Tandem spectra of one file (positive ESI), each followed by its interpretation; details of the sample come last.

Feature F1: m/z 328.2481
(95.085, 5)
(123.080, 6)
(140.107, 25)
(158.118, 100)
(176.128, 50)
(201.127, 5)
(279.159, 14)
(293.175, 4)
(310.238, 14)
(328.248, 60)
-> C18H33NO4, [M+H]+: CC(C)CC1NC(=O)CCCCCCCC(C)OC(=O)CC1O or an isomer (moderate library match). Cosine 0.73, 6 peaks. Retention 18.1 min.
Peak formulas, by exact mass: 123.080: C8H11O+ | 140.107: C8H14NO+ | 158.118: C8H16NO2+ | 176.128: C8H18NO3+ | 310.238: C18H32NO3+ | 328.248: C18H34NO4+ precursor

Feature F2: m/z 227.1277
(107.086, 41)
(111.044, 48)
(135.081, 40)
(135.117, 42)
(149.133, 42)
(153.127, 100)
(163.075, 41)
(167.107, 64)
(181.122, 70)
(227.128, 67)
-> The ion is C12H19O4+. (p = 1.00). Retention 18.1 min.
Peak formulas, by exact mass: 107.086: C8H11+ | 111.044: C6H7O2+ | 135.081: C9H11O+ | 135.117: C10H15+ | 149.133: C11H17+ | 153.127: C10H17O+ | 163.075: C10H11O2+ | 167.107: C10H15O2+ | 181.122: C11H17O2+ | 227.128: C12H19O4+ precursor

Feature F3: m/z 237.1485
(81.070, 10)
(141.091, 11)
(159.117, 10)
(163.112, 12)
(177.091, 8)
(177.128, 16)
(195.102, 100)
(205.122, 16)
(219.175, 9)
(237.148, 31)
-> The ion is C14H21O3+. (p = 1.00). Retention 18.1 min.
Peak formulas, by exact mass: 81.070: C6H9+ | 141.091: C8H13O2+ | 159.117: C12H15+ | 163.112: C11H15O+ | 177.091: C11H13O2+ | 177.128: C12H17O+ | 195.102: C11H15O3+ | 205.122: C13H17O2+ | 237.148: C14H21O3+ precursor

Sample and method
Source given for the study: environmental samples
This injection: extract: PPL solid-phase extraction; material: marine dissolved organic matter, PPL extract; method: laboratory 24
Title: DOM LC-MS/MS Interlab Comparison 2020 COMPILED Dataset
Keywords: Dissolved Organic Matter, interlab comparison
